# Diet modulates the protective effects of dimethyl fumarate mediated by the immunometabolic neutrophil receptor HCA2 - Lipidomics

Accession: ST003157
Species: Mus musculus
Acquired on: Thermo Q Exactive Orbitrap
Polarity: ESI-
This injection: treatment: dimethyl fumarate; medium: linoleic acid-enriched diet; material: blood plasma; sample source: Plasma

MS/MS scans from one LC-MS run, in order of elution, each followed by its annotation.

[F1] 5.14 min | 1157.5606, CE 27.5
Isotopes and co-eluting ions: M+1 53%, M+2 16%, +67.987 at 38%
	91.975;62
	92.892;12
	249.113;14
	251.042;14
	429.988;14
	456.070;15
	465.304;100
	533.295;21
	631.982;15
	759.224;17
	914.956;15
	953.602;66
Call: Unassigned.

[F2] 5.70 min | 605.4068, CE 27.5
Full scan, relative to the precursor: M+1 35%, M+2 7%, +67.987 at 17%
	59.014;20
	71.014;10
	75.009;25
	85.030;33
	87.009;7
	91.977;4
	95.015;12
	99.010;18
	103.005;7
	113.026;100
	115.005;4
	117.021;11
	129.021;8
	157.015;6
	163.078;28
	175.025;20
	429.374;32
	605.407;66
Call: The ion is C35H57O8-. (p = 1.00).
Peaks:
  605.407 precursor
  429.374 C29H49O2-
  175.025 C6H7O6-
  163.078 C10H11O2-
  157.015 C6H5O5-
  129.021 C5H5O4-
  117.021 C4H5O4-
  115.005 C4H3O4-
  113.026 C5H5O3-
  103.005 C3H3O4-
  99.010 C4H3O3-
  95.015 C5H3O2-
  87.009 C3H3O3-
  85.030 C4H5O2-
  75.009 C2H3O3-
  71.014 C3H3O2-
  59.014 C2H3O2-

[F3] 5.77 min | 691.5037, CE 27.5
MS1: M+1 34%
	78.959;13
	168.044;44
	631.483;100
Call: Level 3: SM 30:1;O2 | C35H71N2O6P | [M+HCOO]-. Only the total of carbons and double bonds is known.
Peaks:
  631.483 C34H68N2O6P- loss of C2H4O2
  168.044 C4H11NO4P-
  78.959 O3P-

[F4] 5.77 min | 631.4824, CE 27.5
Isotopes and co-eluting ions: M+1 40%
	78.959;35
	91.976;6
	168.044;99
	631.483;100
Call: [M-H]- of SM 29:1;O2, C34H69N2O6P. (p = 0.93).
Peaks:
  631.483 precursor
  168.044 C4H11NO4P-
  78.959 O3P-

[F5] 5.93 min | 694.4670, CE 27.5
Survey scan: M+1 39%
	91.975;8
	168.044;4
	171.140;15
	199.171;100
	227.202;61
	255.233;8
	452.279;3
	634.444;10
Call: Fragments are those of a phosphatidylcholine. Mass fits PC 12:0_14:0, C34H68NO8P, as [M+HCOO]-. The spectrum gives chain length, not branching or attachment site.
Peaks:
  634.444 C33H65NO8P- loss of C2H4O2
  255.233 C16H31O2-
  227.202 C14H27O2-
  199.171 C12H23O2-
  171.140 C10H19O2-
  168.044 C4H11NO4P-

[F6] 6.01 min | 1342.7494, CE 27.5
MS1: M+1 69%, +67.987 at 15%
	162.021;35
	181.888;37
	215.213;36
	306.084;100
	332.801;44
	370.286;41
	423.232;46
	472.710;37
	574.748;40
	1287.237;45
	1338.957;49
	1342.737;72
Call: Unassigned.

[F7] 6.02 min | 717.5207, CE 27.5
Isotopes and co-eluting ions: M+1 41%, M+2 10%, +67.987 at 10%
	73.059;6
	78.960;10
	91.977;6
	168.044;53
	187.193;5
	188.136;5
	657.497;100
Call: Fragments are those of a sphingomyelin. Mass fits SM 32:2;O2, C37H73N2O6P, as [M+HCOO]-. Only the total of carbons and double bonds is known.
Peaks:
  657.497 C36H70N2O6P- loss of C2H4O2
  168.044 C4H11NO4P-
  78.960 O3P-

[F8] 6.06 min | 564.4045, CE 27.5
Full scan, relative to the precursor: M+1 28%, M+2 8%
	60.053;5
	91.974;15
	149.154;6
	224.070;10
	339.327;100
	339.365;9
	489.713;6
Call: No annotation.

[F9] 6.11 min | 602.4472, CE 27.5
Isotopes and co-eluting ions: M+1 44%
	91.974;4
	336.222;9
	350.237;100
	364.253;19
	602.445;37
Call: Ion C33H64NO6S-, likely [M-H]- of C33H65NO6S; structure open. Class: Fatty Acyls. (p = 0.92).
Peaks:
  602.445 precursor
  364.253 C18H38NO4S-
  350.237 C17H36NO4S-
  336.222 C16H34NO4S-

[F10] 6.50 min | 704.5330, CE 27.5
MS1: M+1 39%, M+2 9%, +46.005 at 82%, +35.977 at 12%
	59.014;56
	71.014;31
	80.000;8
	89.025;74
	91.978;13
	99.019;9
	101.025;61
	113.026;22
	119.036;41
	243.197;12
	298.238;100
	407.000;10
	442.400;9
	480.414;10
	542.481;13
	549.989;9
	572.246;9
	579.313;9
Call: Ion C38H74NO10-, likely [M-H]- of C38H75NO10; structure open. (p = 0.91).
Peaks:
  542.481 C32H64NO5-
  298.238 C17H32NO3-
  243.197 C14H27O3-
  119.036 C4H7O4-
  113.026 C5H5O3-
  101.025 C4H5O3-
  89.025 C3H5O3-
  71.014 C3H3O2-
  59.014 C2H3O2-

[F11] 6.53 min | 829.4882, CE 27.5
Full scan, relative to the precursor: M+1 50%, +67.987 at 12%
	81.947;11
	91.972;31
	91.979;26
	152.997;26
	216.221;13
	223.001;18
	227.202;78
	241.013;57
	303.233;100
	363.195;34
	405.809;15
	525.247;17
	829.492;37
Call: Head-group and chain ions give phosphatidylinositol: PI 14:0_20:4, C43H75O13P, [M-H]-.
Peaks:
  829.492 precursor
  525.247 C23H42O11P-
  303.233 C20H31O2-
  241.013 C6H10O8P-
  227.202 C14H27O2-
  223.001 C6H8O7P-
  152.997 C3H6O5P-

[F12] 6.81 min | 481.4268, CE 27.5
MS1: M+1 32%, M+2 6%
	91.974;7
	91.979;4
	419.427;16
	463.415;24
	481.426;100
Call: The ion is C30H57O4-. Class: Fatty Acyls. (p = 0.97).
Possible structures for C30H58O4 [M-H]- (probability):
  16% Equisetolic acid, O=C(O)CCCCCCCCCCCCCCCCCCCCCCCCCCCCC(=O)O
  4% 13,14-Dimethyloctacosanedioic acid, CC(CCCCCCCCCCCCCC(=O)O)C(C)CCCCCCCCCCCC(=O)O
  80% something else
Peaks:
  481.426 precursor
  463.415 C30H55O3- loss of H2O
  419.427 C29H55O- loss of CH2O3

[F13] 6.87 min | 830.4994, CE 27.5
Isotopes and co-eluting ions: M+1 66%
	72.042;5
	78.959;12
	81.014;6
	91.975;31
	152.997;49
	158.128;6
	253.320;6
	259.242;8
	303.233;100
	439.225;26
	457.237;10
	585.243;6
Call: Ion C46H73NO10P-, likely [M-H]- of C46H74NO10P; structure open. Class: Glycerophospholipids. (p = 0.94).
Peaks:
  457.237 C23H38O7P-
  439.225 C23H36O6P-
  303.233 C20H31O2-
  259.242 C19H31-
  152.997 C3H6O5P-
  78.959 O3P-

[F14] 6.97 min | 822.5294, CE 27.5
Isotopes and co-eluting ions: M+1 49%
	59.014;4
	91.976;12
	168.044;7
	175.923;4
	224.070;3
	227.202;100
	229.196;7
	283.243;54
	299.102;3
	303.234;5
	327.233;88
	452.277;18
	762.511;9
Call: PC 14:0_22:6, C44H76NO8P, [M+HCOO]-; phosphatidylcholine by its class-specific fragments. Chain lengths come from the fragments; sn-positions and double-bond positions are open.
Peaks:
  762.511 C43H73NO8P- loss of C2H4O2
  303.234 C20H31O2-
  283.243 C21H31-
  229.196 C17H25-
  227.202 C14H27O2-
  168.044 C4H11NO4P-
  59.014 C2H3O2-

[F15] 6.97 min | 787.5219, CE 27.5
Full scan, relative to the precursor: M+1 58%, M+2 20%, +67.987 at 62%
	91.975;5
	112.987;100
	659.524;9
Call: The ion is C39H77N2NaO10P-. This ion alone may not settle the call. (p = 0.97)

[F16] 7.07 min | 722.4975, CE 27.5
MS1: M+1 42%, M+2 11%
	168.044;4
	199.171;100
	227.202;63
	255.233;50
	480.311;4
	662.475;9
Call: phosphatidylcholine; PC 28:0; C36H72NO8P; [M+HCOO]-.
Peaks:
  662.475 C35H69NO8P- loss of C2H4O2
  480.311 C23H47NO7P-
  255.233 C16H31O2-
  227.202 C14H27O2-
  199.171 C12H23O2-
  168.044 C4H11NO4P-

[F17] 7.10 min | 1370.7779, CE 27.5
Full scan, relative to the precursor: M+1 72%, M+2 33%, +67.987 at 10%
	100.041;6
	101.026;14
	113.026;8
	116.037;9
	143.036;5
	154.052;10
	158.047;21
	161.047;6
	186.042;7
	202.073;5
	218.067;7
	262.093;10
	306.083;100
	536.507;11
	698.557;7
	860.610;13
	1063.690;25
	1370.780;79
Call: The ion is C65H116N3O27-. Class: Sphingolipids. (p = 0.93).
Peaks:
  1370.780 precursor
  306.083 C11H16NO9-
  262.093 C10H16NO7-
  218.067 C8H12NO6-
  202.073 C8H12NO5-
  186.042 C7H8NO5-
  161.047 C6H9O5-
  158.047 C6H8NO4-
  154.052 C7H8NO3-
  143.036 C6H7O4-
  116.037 C4H6NO3-
  113.026 C5H5O3-
  101.026 C4H5O3-
  100.041 C4H6NO2-

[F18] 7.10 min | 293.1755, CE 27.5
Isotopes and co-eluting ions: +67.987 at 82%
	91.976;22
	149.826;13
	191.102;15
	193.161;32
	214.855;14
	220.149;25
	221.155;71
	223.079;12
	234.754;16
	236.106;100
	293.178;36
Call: Ion C17H25O4-, likely [M-H]- of C17H26O4; structure open. (p = 0.92).
Peaks:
  293.178 precursor
  221.155 C14H21O2- loss of C3H4O2
  193.161 C13H21O-

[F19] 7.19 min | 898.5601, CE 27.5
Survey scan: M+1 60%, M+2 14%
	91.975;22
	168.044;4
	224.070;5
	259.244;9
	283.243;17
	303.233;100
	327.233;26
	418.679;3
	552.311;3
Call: Ion C51H81NO10P-, likely [M+HCOO]- of C50H80NO8P; structure open. Class: Glycerophospholipids. (p = 0.95).
Peaks:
  303.233 C20H31O2-
  283.243 C21H31-
  259.244 C19H31-
  224.070 C7H15NO5P-
  168.044 C4H11NO4P-

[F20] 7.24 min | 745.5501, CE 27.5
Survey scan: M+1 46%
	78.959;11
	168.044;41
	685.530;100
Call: [M+HCOO]- of SM 34:2;O2, C39H77N2O6P. (p = 0.95).
Peaks:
  685.530 C38H74N2O6P- loss of C2H4O2
  168.044 C4H11NO4P-
  78.959 O3P-

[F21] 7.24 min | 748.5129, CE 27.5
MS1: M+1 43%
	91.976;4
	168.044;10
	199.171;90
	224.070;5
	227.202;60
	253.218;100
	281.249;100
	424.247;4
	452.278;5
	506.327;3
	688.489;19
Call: Level 3: PC 30:1 | C38H74NO8P | [M+HCOO]-.
Peaks:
  452.278 C21H43NO7P-
  424.247 C19H39NO7P-
  281.249 C18H33O2-
  253.218 C16H29O2-
  227.202 C14H27O2-
  224.070 C7H15NO5P-
  199.171 C12H23O2-
  168.044 C4H11NO4P-

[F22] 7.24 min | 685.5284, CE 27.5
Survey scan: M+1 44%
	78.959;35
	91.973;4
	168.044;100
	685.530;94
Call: [M-H]- of SM 33:2;O2, C38H75N2O6P. (p = 0.94).
Peaks:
  685.530 precursor
  168.044 C4H11NO4P-
  78.959 O3P-

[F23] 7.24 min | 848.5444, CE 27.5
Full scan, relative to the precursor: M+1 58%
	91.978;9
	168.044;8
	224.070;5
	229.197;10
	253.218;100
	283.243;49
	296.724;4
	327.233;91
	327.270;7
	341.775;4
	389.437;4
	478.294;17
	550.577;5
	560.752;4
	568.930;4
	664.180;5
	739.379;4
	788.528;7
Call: Level 3: PC 16:1_22:6 | C46H78NO8P | [M+HCOO]-. Double-bond positions are not determined.
Peaks:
  788.528 C45H75NO8P- loss of C2H4O2
  478.294 C23H45NO7P-
  327.270 C23H35O-
  283.243 C21H31-
  253.218 C16H29O2-
  229.197 C17H25-
  224.070 C7H15NO5P-
  168.044 C4H11NO4P-

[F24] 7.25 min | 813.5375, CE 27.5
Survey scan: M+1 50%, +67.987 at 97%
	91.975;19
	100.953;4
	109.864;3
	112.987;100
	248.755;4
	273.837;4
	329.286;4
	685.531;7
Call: The ion is C41H79N2NaO10P-. This ion alone may not settle the call. (p = 0.96)

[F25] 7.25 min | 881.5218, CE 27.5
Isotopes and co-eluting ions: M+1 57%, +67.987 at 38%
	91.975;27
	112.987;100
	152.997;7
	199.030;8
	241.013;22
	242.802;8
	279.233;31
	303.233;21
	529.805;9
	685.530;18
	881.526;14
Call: Level 3: PI 18:2_20:4 | C47H79O13P | [M-H]-. Chain lengths come from the fragments; sn-positions and double-bond positions are open.
Peaks:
  881.526 precursor
  685.530 C39H73O9-
  303.233 C20H31O2-
  279.233 C18H31O2-
  241.013 C6H10O8P-
  152.997 C3H6O5P-

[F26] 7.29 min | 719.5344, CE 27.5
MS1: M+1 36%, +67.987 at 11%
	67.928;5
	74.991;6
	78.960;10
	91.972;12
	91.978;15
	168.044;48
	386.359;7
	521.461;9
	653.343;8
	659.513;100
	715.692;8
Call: [M+HCOO]- of SM 32:1;O2, C37H75N2O6P (rule-based lipid annotation). Only the total of carbons and double bonds is known.
Peaks:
  659.513 C36H72N2O6P- loss of C2H4O2
  168.044 C4H11NO4P-
  78.960 O3P-

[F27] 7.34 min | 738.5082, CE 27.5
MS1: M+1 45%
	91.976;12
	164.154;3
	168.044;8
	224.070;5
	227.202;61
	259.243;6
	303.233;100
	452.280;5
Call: The ion is C41H73NO8P-. This ion alone may not settle the call. (p = 0.90).
Peaks:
  452.280 C21H43NO7P-
  303.233 C20H31O2-
  259.243 C19H31-
  227.202 C14H27O2-
  224.070 C7H15NO5P-
  168.044 C4H11NO4P-

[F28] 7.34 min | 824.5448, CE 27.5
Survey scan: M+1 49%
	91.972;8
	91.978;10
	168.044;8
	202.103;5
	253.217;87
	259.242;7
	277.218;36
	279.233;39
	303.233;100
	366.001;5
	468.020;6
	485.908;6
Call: [M+HCOO]- of PC 36:5, C44H78NO8P. (p = 0.92).
Peaks:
  303.233 C20H31O2-
  279.233 C18H31O2-
  277.218 C18H29O2-
  259.242 C19H31-
  253.217 C16H29O2-
  168.044 C4H11NO4P-

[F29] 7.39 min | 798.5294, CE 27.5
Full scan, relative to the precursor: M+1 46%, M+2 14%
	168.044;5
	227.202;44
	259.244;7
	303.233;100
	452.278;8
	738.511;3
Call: PC 14:0_20:4, C42H76NO8P, [M+HCOO]-; phosphatidylcholine by its class-specific fragments. Double-bond positions are not determined.
Peaks:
  452.278 C21H43NO7P-
  303.233 C20H31O2-
  259.244 C19H31-
  227.202 C14H27O2-
  168.044 C4H11NO4P-
